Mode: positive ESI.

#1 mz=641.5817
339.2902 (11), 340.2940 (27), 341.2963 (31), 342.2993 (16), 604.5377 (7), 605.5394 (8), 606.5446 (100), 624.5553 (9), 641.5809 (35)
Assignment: The ion is C38H77N2O5+. Another ion of the same compound would help confirm this. Retention time: 8.1 min.
Peaks: 641.5809 C38H77N2O5+ precursor | 624.5553 C38H74NO5+ | 606.5446 C38H72NO4+ | 342.2993 C20H40NO3+ | 341.2963 C23H37N2+ | 339.2902 C21H39O3+

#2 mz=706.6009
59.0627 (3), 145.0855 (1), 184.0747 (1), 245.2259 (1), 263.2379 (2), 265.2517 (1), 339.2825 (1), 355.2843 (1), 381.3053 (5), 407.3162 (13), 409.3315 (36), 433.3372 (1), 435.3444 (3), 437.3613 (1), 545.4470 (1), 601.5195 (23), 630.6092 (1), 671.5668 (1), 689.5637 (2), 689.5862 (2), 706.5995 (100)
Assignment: Likely formula C43H76O6 ([M+NH4]+, ion C43H80NO6+). Retention time: 8.6 min.
Peaks: 706.5995 C43H80NO6+ precursor | 601.5195 C39H69O4+ | 435.3444 C27H47O4+ | 409.3315 C25H45O4+ | 407.3162 C25H43O4+ | 263.2379 C18H31O+

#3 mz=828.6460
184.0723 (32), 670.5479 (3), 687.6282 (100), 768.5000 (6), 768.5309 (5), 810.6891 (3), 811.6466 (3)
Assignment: The ion is C47H91NO8P+. Likely class: Glycerophospholipids. Retention time: 8.4 min.
Peaks: 687.6282 C45H83O4+ | 184.0723 C5H15NO4P+

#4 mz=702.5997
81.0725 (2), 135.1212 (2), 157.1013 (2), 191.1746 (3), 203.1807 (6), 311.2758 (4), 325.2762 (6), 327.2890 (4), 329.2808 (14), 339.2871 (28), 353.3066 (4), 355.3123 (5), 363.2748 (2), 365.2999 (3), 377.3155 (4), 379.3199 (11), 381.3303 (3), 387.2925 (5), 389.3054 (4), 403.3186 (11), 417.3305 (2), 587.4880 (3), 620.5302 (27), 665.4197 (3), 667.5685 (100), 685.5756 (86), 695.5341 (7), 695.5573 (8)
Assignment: DG 41:5, C44H76O5, [M+NH4]+; diacylglycerol by its class-specific fragments. Sum composition; the individual chains are not resolved. Retention time: 8.3 min.
Peaks: 685.5756 C44H77O5+ | 667.5685 C44H75O4+ | 403.3186 C26H43O3+ | 379.3199 C24H43O3+ | 339.2871 C21H39O3+

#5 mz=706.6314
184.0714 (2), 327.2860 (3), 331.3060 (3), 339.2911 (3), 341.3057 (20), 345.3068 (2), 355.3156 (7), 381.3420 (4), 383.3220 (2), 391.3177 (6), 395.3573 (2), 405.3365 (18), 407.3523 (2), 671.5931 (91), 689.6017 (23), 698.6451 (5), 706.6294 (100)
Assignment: The ion is C42H85NNaO5+. Another ion of the same compound would help confirm this. Retention time: 8.9 min.
Peaks: 706.6294 C42H85NNaO5+ precursor | 689.6017 C42H82NaO5+ | 391.3177 C23H44NaO3+ | 341.3057 C21H41O3+

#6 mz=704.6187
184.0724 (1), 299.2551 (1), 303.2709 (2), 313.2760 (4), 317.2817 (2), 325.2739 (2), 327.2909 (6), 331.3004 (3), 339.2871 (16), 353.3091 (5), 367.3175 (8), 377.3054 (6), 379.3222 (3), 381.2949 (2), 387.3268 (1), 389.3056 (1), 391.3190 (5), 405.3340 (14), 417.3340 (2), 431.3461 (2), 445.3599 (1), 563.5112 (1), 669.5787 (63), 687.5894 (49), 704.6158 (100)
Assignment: Level 3: DG 41:4 | C44H78O5 | [M+NH4]+. Sum composition; the individual chains are not resolved. Retention time: 8.5 min.
Peaks: 704.6158 C44H82NO5+ precursor | 687.5894 C44H79O5+ | 669.5787 C44H77O4+ | 405.3340 C26H45O3+ | 391.3190 C25H43O3+ | 377.3054 C24H41O3+ | 339.2871 C21H39O3+ | 331.3004 C23H39O+

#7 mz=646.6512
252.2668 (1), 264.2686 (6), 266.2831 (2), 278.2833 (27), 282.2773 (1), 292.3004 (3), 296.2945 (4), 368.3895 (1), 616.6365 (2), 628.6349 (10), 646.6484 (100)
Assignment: Likely formula C43H85NO3 ([M+H-H2O]+, ion C43H84NO2+). Likely class: Sphingolipids. Retention time: 9.1 min.
Peaks: 646.6484 C43H84NO2+ precursor | 628.6349 C43H82NO+ | 616.6365 C42H82NO+ | 296.2945 C19H38NO+ | 292.3004 C20H38N+ | 282.2773 C18H36NO+ | 278.2833 C19H36N+ | 266.2831 C18H36N+ | 264.2686 C18H34N+

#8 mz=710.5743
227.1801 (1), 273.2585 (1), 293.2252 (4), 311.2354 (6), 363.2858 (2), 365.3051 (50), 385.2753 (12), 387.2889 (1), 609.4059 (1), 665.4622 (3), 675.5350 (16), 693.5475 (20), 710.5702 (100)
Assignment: The ion is C45H76NO5+. Likely class: Glycerolipids. Retention time: 7.7 min.
Peaks: 710.5702 C45H76NO5+ precursor | 693.5475 C45H73O5+ | 675.5350 C45H71O4+ | 365.3051 C23H41O3+ | 311.2354 C22H31O+ | 293.2252 C22H29+

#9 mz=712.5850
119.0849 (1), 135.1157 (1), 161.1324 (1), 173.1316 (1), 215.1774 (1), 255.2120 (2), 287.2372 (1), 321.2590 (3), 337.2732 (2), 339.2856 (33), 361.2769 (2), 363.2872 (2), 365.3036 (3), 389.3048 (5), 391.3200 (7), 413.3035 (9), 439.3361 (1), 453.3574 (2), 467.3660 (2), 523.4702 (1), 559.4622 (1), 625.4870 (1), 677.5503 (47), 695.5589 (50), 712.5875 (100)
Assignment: Likely formula C45H74O5 ([M+NH4]+, ion C45H78NO5+). Likely class: Glycerolipids. Retention time: 7.9 min.
Peaks: 712.5875 C45H78NO5+ precursor | 695.5589 C45H75O5+ | 677.5503 C45H73O4+ | 413.3035 C27H41O3+ | 391.3200 C25H43O3+ | 389.3048 C25H41O3+ | 365.3036 C23H41O3+ | 363.2872 C23H39O3+ | 337.2732 C21H37O3+ | 321.2590 C24H33+

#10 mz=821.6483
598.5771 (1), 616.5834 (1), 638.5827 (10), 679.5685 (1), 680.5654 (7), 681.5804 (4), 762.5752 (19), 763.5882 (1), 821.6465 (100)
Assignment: Likely formula C46H91N2O6P ([M+Na]+, ion C46H91N2NaO6P+). Likely class: Sphingolipids. Retention time: 7.5 min.
Peaks: 821.6465 C46H91N2NaO6P+ precursor | 762.5752 C43H82NNaO6P+

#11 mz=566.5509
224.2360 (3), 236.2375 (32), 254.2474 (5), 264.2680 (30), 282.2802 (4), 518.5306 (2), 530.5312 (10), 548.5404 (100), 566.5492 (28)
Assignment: Likely formula C36H71NO3 ([M+H]+, ion C36H72NO3+). Likely class: Sphingolipids. Retention time: 7.5 min.
Peaks: 566.5492 C36H72NO3+ precursor | 548.5404 C36H70NO2+ | 530.5312 C36H68NO+ | 282.2802 C18H36NO+ | 264.2680 C18H34N+ | 254.2474 C16H32NO+ | 236.2375 C16H30N+

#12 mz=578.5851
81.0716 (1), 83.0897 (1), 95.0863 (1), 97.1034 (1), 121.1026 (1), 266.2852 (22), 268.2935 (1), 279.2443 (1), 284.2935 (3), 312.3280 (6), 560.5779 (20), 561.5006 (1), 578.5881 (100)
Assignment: The ion is C38H76NO2+. Retention time: 8.1 min.
Chance of each structure for C38H75NO2 [M+H]+: 0.30 N-[(E,2S,3R)-3-hydroxyoctadec-4-en-2-yl]icosanamide, CCCCCCCCCCCCCC=CC(O)C(C)NC(=O)CCCCCCCCCCCCCCCCCCC | 0.05 N-[(E,2R)-1-hydroxyoctadec-4-en-2-yl]icosanamide, CCCCCCCCCCCCCC=CCC(CO)NC(=O)CCCCCCCCCCCCCCCCCCC | 0.65 none of these
Peaks: 578.5881 C38H76NO2+ precursor | 560.5779 C38H74NO+ | 284.2935 C18H38NO+ | 266.2852 C18H36N+

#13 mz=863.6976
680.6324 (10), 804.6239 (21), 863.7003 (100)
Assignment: Likely formula C49H97N2O6P ([M+Na]+, ion C49H97N2NaO6P+). Likely class: Sphingolipids. Retention time: 8.2 min.
Peaks: 863.7003 C49H97N2NaO6P+ precursor | 804.6239 C46H88NNaO6P+

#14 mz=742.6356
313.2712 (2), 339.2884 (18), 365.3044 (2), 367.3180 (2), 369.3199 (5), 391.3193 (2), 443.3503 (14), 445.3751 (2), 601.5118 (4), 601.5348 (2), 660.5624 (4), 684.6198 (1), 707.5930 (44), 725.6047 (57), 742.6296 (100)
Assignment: diacylglycerol; DG 18:1_26:5; C47H80O5; [M+NH4]+. Double-bond positions are not determined. Retention time: 8.6 min.
Peaks: 742.6296 C47H84NO5+ precursor | 725.6047 C47H81O5+ | 707.5930 C47H79O4+ | 443.3503 C29H47O3+ | 391.3193 C25H43O3+ | 339.2884 C21H39O3+

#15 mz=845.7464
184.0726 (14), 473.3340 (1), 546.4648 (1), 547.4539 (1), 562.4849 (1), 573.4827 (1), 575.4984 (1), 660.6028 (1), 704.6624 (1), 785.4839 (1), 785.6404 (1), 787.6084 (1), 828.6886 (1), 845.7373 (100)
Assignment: sphingomyelin; SM 44:0;O2; C49H101N2O6P; [M+H]+. Sum composition; the individual chains are not resolved. Retention time: 8.8 min.
Peaks: 845.7373 C49H102N2O6P+ precursor | 660.6028 C39H83NO4P+ | 184.0726 C5H15NO4P+

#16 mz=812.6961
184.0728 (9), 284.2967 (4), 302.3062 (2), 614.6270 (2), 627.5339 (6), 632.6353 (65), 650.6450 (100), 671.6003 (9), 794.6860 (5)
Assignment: Likely formula C48H93NO8 ([M+H]+, ion C48H94NO8+). Likely class: Sphingolipids. Retention time: 8.1 min.
Peaks: 794.6860 C48H92NO7+ | 650.6450 C42H84NO3+ | 632.6353 C42H82NO2+

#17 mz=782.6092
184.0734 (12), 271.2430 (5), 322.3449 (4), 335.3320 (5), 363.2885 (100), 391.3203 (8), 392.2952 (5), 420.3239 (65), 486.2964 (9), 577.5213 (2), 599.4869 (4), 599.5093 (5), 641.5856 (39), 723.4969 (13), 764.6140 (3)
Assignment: The ion is C45H85NO7P+. Likely class: Glycerophospholipids. Retention time: 8.0 min.
Peaks: 641.5856 C43H77O3+ | 486.2964 C25H45NO6P+ | 392.2952 C27H38NO+ | 391.3203 C25H43O3+ | 363.2885 C23H39O3+ | 335.3320 C23H43O+ | 271.2430 C20H31+ | 184.0734 C5H15NO4P+

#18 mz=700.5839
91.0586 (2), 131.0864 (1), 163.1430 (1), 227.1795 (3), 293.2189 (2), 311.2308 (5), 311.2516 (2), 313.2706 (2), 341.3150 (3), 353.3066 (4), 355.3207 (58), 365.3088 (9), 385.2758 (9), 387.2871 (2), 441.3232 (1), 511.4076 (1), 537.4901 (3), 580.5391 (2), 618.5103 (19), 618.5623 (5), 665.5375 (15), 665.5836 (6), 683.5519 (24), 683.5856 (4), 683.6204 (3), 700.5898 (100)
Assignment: The ion is C44H78NO5+. Likely class: Glycerolipids. Retention time: 8.1 min.
Peaks: 700.5898 C44H78NO5+ precursor | 618.5623 C43H72NO+ | 618.5103 C38H68NO5+ | 385.2758 C28H35N+• | 365.3088 C26H39N+• | 355.3207 C22H43O3+ | 227.1795 C17H23+

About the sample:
Method: positive mode QTOF lipidomics
Run type: pooled QC
Study: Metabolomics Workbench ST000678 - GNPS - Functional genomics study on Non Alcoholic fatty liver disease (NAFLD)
